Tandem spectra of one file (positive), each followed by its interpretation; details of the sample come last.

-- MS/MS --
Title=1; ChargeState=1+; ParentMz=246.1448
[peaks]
- [86.0965]=1000 = C5H12N+ loss of C5H8N2O4
- [87.0553]=133 = C3H7N2O+ loss of C7H13NO3
- [104.0526]=37
- [110.0236]=35 = C5H4NO2+ loss of C5H16N2O2
- [113.1069]=22 = C6H13N2+ loss of C4H7NO4
- [116.0706]=35 = C5H10NO2+ loss of C5H10N2O2
- [132.1019]=35 = C6H14NO2+ loss of C4H6N2O2
- [141.1020]=207 = C7H13N2O+ loss of C3H7NO3
- [155.1173]=23 = C8H15N2O+ loss of C2H5NO3
- [166.0862]=254 = C9H12NO2+ loss of CH8N2O2
- [169.0964]=22 = C8H13N2O2+ loss of C2H7NO2
- [183.1135]=33 = C9H15N2O2+ loss of CH5NO2
- [187.1076]=168 = C8H15N2O3+ loss of C2H5NO
- [200.1398]=77 = C9H18N3O2+ loss of CH2O2
- [212.0916]=211
- [213.0944]=27
- [229.1176]=101 = C10H17N2O4+ loss of NH3
- [246.1459]=33 = C10H20N3O4+ (precursor)
Annotation: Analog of aspartylleucine (CC(C)CC(NC(=O)C(N)CC(=O)O)C(=O)O); mass difference -0.9840, +HN -O. That gives C10H19N3O4 ([M+H]+). Treat the relationship as a lead only. tR 301 s.

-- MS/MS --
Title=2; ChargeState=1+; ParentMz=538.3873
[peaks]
- [85.1012]=51 = C6H13+
- [95.0856]=56 = C7H11+
- [133.9991]=58
- [155.0105]=62 = C3H8O5P+
- [222.1276]=55 = C16H16N+
- [264.2681]=465 = C18H34N+
- [265.2705]=63
- [282.2786]=125 = C18H36NO+
- [366.3737]=73 = C24H48NO+ loss of C3H9O6P
- [397.3675]=1000 = C25H49O3+ loss of C2H8NO4P
- [398.3708]=259
- [474.3592]=53
- [534.3180]=64
Annotation: LPE 22:0, C27H56NO7P, [M+H]+; lysophosphatidylethanolamine by its class-specific fragments. Branching and the place of the chain on the backbone are not determined. tR 242 s.

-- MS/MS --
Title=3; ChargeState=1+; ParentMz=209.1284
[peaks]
- [84.0811]=110 = C5H10N+ loss of C6H7NO2
- [106.9194]=72
- [125.0714]=325 = C6H9N2O+ loss of C5H8O
- [152.0467]=83
- [192.1017]=129 = C11H14NO2+ loss of NH3
- [209.1283]=1000 = C11H17N2O2+ (precursor)
Annotation: Composition C11H17N2O2+; not identified further. Confidence 0.97. tR 303 s.

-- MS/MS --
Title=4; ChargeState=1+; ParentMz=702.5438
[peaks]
- [81.0700]=87 = C6H9+
- [83.0856]=90 = C6H11+
- [86.0961]=66 = C5H12N+
- [93.0702]=54 = C7H9+
- [95.0855]=93 = C7H11+
- [97.1013]=112 = C7H13+
- [109.1014]=95 = C8H13+
- [135.1170]=95 = C10H15+
- [149.9522]=54
- [184.0734]=1000 = C5H15NO4P+
- [266.2835]=128 = C18H36N+
- [339.2893]=972 = C21H39O3+
- [340.2943]=124
- [364.2615]=300 = C18H39NO4P+
Annotation: Composition C39H77NO7P+; not identified further. Likely class: Glycerophospholipids. Confidence 0.97. tR 221 s.

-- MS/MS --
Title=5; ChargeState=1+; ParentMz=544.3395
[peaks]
- [86.0966]=277 = C5H12N+
- [92.9198]=27
- [104.1069]=880 = C5H14NO+
- [124.9999]=71 = C2H6O4P+
- [184.0734]=1000 = C5H15NO4P+
- [274.1630]=31
- [374.1684]=32
- [432.0976]=33
- [526.3293]=58 = C28H49NO6P+ loss of H2O
- [544.3347]=46 = C28H51NO7P+ (precursor)
Annotation: [M+H]+ of LPC 20:4, C28H50NO7P (rule-based lipid annotation). The chain is known only by its carbons and double bonds. tR 304 s.

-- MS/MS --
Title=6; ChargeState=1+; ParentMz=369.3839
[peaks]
- [106.1103]=42
- [114.0665]=52
- [190.9692]=41
- [207.1980]=48
- [247.9251]=47
- [324.3266]=1000 = C21H42NO+ loss of C2H7N
- [325.3294]=326
- [369.3842]=628 = C23H49N2O+ (precursor)
Annotation: Ion C23H49N2O+, likely [M+H]+ of C23H48N2O; structure open. Confidence 0.95. tR 219 s.
Possible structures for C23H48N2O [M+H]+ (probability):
  Stearamidopropyl dimethylamine, CCCCCCCCCCCCCCCCCC(=O)NCCCN(C)C, p=43%
  N-[3-(dimethylamino)propyl]-16-methylheptadecanamide, CC(C)CCCCCCCCCCCCCCC(=O)NCCCN(C)C, p=10%
  N-[1-(dimethylamino)propan-2-yl]octadecanamide, CCCCCCCCCCCCCCCCCC(=O)NC(C)CN(C)C, p=5%
  other, p=42%

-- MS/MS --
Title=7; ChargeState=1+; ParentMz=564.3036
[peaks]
- [83.9714]=52
- [86.0965]=771 = C5H12N+
- [120.0809]=1000 = C8H10N+
- [121.0840]=82
- [143.1174]=74 = C7H15N2O+
- [173.0563]=55 = C6H9N2O4+
- [188.1433]=113 = C13H18N+
- [235.1097]=59
- [258.1445]=116 = C11H20N3O4+
- [273.8511]=56
- [286.1403]=82 = C12H20N3O5+
- [320.1238]=59 = C15H18N3O5+
- [387.2035]=115 = C20H27N4O4+ loss of C7H15NO4
- [405.2144]=360
- [406.2218]=68 = C22H32NO6+ loss of C5H10N4O2
- [433.2062]=66 = C21H29N4O6+ loss of C6H13NO2
- [564.3011]=216 = C27H42N5O8+ (precursor)
Annotation: Ion C27H42N5O8+, likely [M+H]+ of C27H41N5O8; structure open. Likely class: Polypeptides. Confidence 0.99. tR 288 s.

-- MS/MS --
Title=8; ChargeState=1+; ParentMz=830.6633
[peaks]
- [81.0700]=107 = C6H9+
- [83.0857]=35
- [85.1015]=29
- [86.0964]=54 = C5H12N+
- [95.0855]=137 = C7H11+
- [97.1009]=73 = C7H13+
- [109.1013]=35
- [121.1012]=41 = C9H13+
- [124.9997]=30
- [149.1321]=30
- [184.0735]=1000 = C5H15NO4P+
- [308.2968]=33
- [441.6608]=27
- [689.6447]=526 = C45H85O4+ loss of C2H8NO4P
- [690.6475]=261
Annotation: Composition C47H93NO8P+; not identified further. Likely class: Glycerophospholipids. Confidence 0.98. tR 220 s.

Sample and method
Organism: Homo sapiens
Instrument: Q Exactive
Material: sputum
Clinical group: cystic fibrosis
Extract: methanol, then water/methanol 4:1
Aspergillus reads: absent
Treatment: tobramycin
Method: HILIC positive DDA Q Exactive
Dataset: HILIC LC-MS/MS of sputum from CF patients treated with tobramycin
Keywords: Cystic fibrosis, HILIC, Sputum
